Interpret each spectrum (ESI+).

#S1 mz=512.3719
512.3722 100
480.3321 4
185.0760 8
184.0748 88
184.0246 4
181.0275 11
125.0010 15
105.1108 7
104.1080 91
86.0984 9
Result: C25H55NO7P+; most likely C25H54NO7P as [M+H]+. No structure assigned. Class: Glycerophospholipids. Confidence 0.98. RT = 418 s.
Peaks:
- 104.1080 = C5H14NO+
- 125.0010 = C2H6O4P+
- 181.0275 = C5H10O5P+
- 512.3722 = precursor
Ranked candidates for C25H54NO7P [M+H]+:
- 1-O-(2-methoxyhexadecyl)-glycerol-3-phosphocholine, CCCCCCCCCCCCCCC(COCC(O)COP(=O)([O-])OCC[N+](C)(C)C)OC: 47%
- other: 53%

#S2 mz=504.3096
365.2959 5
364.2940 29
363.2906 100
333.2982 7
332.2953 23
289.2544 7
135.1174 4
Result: Fragments are those of a lysophosphatidylethanolamine. Mass fits LPE 20:3, C25H46NO7P, as [M+H]+. RT = 419 s.
Peaks:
- 135.1174 = C10H15+
- 289.2544 = C20H33O+
- 332.2953 = C22H38NO+ (loss of C3H9O6P)
- 363.2906 = C23H39O3+ (loss of C2H8NO4P)

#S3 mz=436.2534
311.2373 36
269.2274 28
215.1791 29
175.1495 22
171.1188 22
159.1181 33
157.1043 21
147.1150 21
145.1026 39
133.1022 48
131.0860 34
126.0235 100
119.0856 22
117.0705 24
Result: FA 22:6 amide of taurine, C24H37NO4S, [M+H]+ (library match). The chain is known only by its carbons and double bonds. Belongs to N-acyl amide. RT = 420 s.
Peaks:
- 117.0705 = C9H9+
- 119.0856 = C9H11+
- 126.0235 = C2H8NO3S+
- 131.0860 = C10H11+
- 133.1022 = C10H13+
- 145.1026 = C11H13+
- 159.1181 = C12H15+
- 171.1188 = C13H15+
- 175.1495 = C13H19+
- 269.2274 = C20H29+ (loss of C4H9NO4S)
- 311.2373 = C22H31O+ (loss of C2H7NO3S)

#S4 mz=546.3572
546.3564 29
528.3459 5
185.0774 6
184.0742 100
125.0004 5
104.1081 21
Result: Level 3: LPC 20:3 | C28H52NO7P | [M+H]+. RT = 422 s.
Peaks:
- 104.1081 = C5H14NO+
- 125.0004 = C2H6O4P+
- 528.3459 = C28H51NO6P+ (loss of H2O)
- 546.3564 = precursor

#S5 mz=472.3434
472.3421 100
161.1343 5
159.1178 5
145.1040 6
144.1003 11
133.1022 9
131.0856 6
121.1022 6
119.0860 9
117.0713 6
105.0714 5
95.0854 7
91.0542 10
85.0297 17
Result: The ion is C29H46NO4+. Confidence 1.00. RT = 428 s.
Peaks:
- 85.0297 = C4H5O2+
- 91.0542 = C7H7+
- 95.0854 = C7H11+
- 105.0714 = C8H9+
- 117.0713 = C9H9+
- 119.0860 = C9H11+
- 121.1022 = C9H13+
- 131.0856 = C10H11+
- 133.1022 = C10H13+
- 159.1178 = C12H15+
- 161.1343 = C12H17+
- 472.3421 = precursor

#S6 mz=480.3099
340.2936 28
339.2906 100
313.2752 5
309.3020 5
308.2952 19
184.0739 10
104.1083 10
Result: The ion is C23H47NO7P+. Class: Glycerophospholipids. Confidence 1.00. RT = 429 s.
Peaks:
- 104.1083 = C5H14NO+
- 308.2952 = C20H38NO+ (loss of C3H9O6P)
- 313.2752 = C19H37O3+ (loss of C4H10NO4P)
- 339.2906 = C21H39O3+ (loss of C2H8NO4P)

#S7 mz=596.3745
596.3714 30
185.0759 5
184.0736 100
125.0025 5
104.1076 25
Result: [M+H]+ of LPC 24:6, C32H54NO7P (rule-based lipid annotation). The chain is known only by its carbons and double bonds. RT = 434 s.
Peaks:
- 104.1076 = C5H14NO+
- 596.3714 = precursor

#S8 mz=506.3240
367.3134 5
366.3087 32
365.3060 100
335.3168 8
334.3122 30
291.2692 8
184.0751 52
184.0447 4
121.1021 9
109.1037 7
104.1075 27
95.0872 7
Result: The ion is C25H49NO7P+. Class: Glycerophospholipids. Confidence 0.99. RT = 439 s.
Peaks:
- 104.1075 = C5H14NO+
- 121.1021 = C9H13+
- 291.2692 = C20H35O+
- 334.3122 = C22H40NO+ (loss of C3H9O6P)
- 365.3060 = C23H41O3+ (loss of C2H8NO4P)

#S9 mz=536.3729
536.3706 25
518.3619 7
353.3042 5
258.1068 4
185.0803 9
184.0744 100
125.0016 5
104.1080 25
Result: LPC 19:1, C27H54NO7P, [M+H]+; lysophosphatidylcholine by its class-specific fragments. RT = 449 s.
Peaks:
- 104.1080 = C5H14NO+
- 518.3619 = C27H53NO6P+ (loss of H2O)
- 536.3706 = precursor

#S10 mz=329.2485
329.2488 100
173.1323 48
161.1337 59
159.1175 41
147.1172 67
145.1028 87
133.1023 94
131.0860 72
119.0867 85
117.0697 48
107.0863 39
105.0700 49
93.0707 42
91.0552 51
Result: The ion is C22H33O2+. Class: Fatty Acyls. Confidence 1.00. RT = 507 s.
Peaks:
- 91.0552 = C7H7+
- 93.0707 = C7H9+
- 105.0700 = C8H9+
- 107.0863 = C8H11+
- 117.0697 = C9H9+
- 119.0867 = C9H11+
- 131.0860 = C10H11+ (loss of C12H22O2)
- 133.1023 = C10H13+ (loss of C12H20O2)
- 145.1028 = C11H13+ (loss of C11H20O2)
- 147.1172 = C11H15+ (loss of C11H18O2)
- 159.1175 = C12H15+ (loss of C10H18O2)
- 161.1337 = C12H17+ (loss of C10H16O2)
- 329.2488 = precursor

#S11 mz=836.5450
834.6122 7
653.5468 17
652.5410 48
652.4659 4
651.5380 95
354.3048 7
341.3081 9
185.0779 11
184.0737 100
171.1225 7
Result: Level 3: PS 40:6 | C46H78NO10P | [M+H]+. Only the total of carbons and double bonds is known. RT = 518 s.
Peaks:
- 341.3081 = C21H41O3+

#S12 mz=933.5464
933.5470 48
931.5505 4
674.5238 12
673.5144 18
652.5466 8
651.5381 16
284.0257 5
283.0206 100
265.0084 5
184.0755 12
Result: Lipid PI 40:6 (C49H83O13P, [M+Na]+); chains and positions are not fixed. Confidence 0.94. RT = 541 s.
Peaks:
- 283.0206 = C6H13NaO9P+
- 933.5470 = precursor

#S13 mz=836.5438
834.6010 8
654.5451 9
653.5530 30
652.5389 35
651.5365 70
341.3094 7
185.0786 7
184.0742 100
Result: Lipid: PS 40:6 (C46H78NO10P, [M+H]+). RT = 555 s.
Peaks:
- 653.5530 = C43H73O4+ (loss of C3H6NO6P)

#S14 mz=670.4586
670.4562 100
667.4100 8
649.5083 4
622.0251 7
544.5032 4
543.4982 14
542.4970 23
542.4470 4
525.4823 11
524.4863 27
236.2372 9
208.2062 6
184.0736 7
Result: Unassigned. RT = 558 s

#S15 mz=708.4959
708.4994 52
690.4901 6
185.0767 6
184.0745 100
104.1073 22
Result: [M+H]+ of PC O-32:6, C40H70NO7P (rule-based lipid annotation). Sum composition; the individual chains are not resolved. RT = 560 s.
Peaks:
- 104.1073 = C5H14NO+
- 690.4901 = C40H69NO6P+ (loss of H2O)
- 708.4994 = precursor

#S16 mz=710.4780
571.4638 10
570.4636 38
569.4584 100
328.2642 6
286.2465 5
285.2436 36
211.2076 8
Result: PE 34:5, C39H68NO8P, [M+H]+; phosphatidylethanolamine by its class-specific fragments. RT = 589 s.
Peaks:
- 211.2076 = C14H27O+
- 285.2436 = C17H33O3+
- 328.2642 = C22H34NO+

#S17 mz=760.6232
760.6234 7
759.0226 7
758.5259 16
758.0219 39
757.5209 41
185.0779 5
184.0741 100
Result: [M+H]+ of PC O-35:1, C43H86NO7P (rule-based lipid annotation). RT = 597 s

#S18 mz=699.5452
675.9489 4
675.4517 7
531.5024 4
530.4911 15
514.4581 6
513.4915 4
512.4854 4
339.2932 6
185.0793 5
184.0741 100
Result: Level 3: SM 34:3;O2 | C39H75N2O6P | [M+H]+. RT = 598 s.
Peaks:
- 512.4854 = C35H62NO+ (loss of C4H14NO5P)

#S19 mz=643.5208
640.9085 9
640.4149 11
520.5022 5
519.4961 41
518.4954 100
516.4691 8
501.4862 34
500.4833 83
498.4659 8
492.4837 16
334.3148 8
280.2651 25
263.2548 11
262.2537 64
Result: C36H72N2O5P+; most likely C36H71N2O5P as [M+H]+. No structure assigned. Class: Sphingolipids. Confidence 0.91. RT = 605 s.
Peaks:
- 262.2537 = C18H32N+
- 280.2651 = C18H34NO+
- 518.4954 = C34H64NO2+ (loss of C2H8NO3P)
Ranked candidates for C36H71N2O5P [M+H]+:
- CCCCCCCCCC=CCCC=CC(O)C(COP(=O)(O)CCN)NC(=O)CCCCCCCCCCCCCCC: 44%
- other: 56%

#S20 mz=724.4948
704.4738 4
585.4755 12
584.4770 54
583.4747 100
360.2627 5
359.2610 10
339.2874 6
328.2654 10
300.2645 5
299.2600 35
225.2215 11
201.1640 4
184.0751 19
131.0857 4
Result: The ion is C40H71NO8P+. Class: Glycerophospholipids. Confidence 0.99. RT = 607 s.
Peaks:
- 131.0857 = C10H11+
- 201.1640 = C15H21+
- 225.2215 = C15H29O+
- 299.2600 = C18H35O3+
- 328.2654 = C22H34NO+
- 359.2610 = C23H35O3+
- 583.4747 = C38H63O4+ (loss of C2H8NO4P)

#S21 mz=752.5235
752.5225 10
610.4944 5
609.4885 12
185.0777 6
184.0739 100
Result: Level 3: PC 34:5 | C42H74NO8P | [M+H]+. RT = 612 s

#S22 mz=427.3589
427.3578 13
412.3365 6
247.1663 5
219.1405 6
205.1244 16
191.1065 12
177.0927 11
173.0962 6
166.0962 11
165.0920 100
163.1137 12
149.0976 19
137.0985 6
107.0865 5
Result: The ion is C29H47O2+. Class: Prenol lipids. Confidence 0.94. RT = 617 s.
Peaks:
- 107.0865 = C8H11+
- 149.0976 = C10H13O+
- 163.1137 = C11H15O+
- 165.0920 = C10H13O2+
- 173.0962 = C12H13O+
- 177.0927 = C11H13O2+
- 205.1244 = C13H17O2+
- 427.3578 = precursor
Ranked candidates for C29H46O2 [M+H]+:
- CC(C)=CCCC(C)=CCCC(C)CCCC1(C)CCc2c(C)c(O)c(C)c(C)c2O1: 48%
- other: 52%

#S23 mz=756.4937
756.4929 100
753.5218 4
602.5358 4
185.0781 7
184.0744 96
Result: No annotation. RT = 619 s

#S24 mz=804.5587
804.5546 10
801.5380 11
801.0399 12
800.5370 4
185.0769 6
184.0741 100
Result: Lipid: PC 38:7 (C46H78NO8P, [M+H]+). RT = 624 s

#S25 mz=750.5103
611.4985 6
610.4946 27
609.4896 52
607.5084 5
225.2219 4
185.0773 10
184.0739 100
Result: The ion is C42H73NO8P+. Class: Glycerophospholipids. Confidence 0.99. RT = 624 s.
Peaks:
- 225.2219 = C15H29O+

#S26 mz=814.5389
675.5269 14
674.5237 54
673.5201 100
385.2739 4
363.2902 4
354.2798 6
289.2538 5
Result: PE 42:9, C47H76NO8P, [M+H]+; phosphatidylethanolamine by its class-specific fragments. Only the total of carbons and double bonds is known. RT = 625 s.
Peaks:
- 289.2538 = C20H33O+
- 363.2902 = C23H39O3+
- 385.2739 = C18H42O6P+

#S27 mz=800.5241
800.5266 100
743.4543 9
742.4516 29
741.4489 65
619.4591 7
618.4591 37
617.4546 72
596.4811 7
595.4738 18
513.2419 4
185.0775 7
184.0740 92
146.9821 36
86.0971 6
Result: The ion is C44H76NNaO8P+. Class: Glycerophospholipids. Confidence 0.98. RT = 626 s.
Peaks:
- 86.0971 = C5H12N+
- 146.9821 = C2H5NaO4P+
- 513.2419 = C27H39NaO6P+
- 741.4489 = C41H67NaO8P+ (loss of C3H9N)
- 800.5266 = precursor

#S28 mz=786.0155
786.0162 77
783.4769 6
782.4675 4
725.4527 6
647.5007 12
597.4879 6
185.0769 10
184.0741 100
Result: Not annotated. RT = 628 s

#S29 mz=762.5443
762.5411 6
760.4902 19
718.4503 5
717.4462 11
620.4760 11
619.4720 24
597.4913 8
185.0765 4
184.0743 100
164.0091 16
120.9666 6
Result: Level 3: PC O-36:7 | C44H76NO7P | [M+H]+. RT = 629 s.
Peaks:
- 619.4720 = C34H68O7P+ (loss of C10H9N)
- 762.5411 = precursor

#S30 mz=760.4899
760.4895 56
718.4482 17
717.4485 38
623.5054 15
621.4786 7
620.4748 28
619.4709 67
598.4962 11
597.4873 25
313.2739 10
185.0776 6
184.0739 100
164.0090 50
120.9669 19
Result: The ion is C41H72NNaO8P+. Class: Glycerophospholipids. Confidence 0.98. RT = 632 s.
Peaks:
- 164.0090 = C2H8NNaO4P+
- 623.5054 = C39H68NaO4+ (loss of C2H4NO4P)
- 717.4485 = C39H67NaO8P+ (loss of C2H5N)
- 718.4482 = C38H66NNaO8P+ (loss of C3H6)
- 760.4895 = precursor

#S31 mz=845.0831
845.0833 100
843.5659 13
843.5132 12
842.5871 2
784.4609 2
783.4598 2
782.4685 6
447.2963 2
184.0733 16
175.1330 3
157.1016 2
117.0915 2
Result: Unknown. RT = 636 s

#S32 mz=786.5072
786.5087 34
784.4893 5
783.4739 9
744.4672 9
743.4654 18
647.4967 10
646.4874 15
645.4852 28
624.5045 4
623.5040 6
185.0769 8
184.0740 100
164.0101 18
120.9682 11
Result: The ion is C43H74NNaO8P+. Class: Glycerophospholipids. Confidence 0.98. RT = 636 s.
Peaks:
- 164.0101 = C2H8NNaO4P+
- 743.4654 = C41H69NaO8P+ (loss of C2H5N)
- 786.5087 = precursor

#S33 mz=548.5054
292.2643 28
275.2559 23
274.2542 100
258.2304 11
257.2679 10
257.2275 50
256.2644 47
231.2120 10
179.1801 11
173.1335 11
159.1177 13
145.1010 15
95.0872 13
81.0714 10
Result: C35H66NO3+; most likely C35H65NO3 as [M+H]+. No structure assigned. Class: Sphingolipids. Confidence 0.98. RT = 653 s.
Peaks:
- 145.1010 = C11H13+
- 159.1177 = C12H15+
- 173.1335 = C13H17+
- 179.1801 = C13H23+
- 231.2120 = C17H27+
- 256.2644 = C16H34NO+
- 257.2275 = C19H29+
- 274.2542 = C19H32N+
- 292.2643 = C19H34NO+

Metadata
Source given for the study: food metagenome
Instrument: maXis
Study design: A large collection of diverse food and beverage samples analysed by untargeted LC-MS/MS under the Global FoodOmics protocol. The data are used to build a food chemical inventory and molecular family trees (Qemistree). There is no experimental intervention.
Run details: material: squid 19; method: dilution 5x
Title: GFOP - subsets - Qemistree
MassIVE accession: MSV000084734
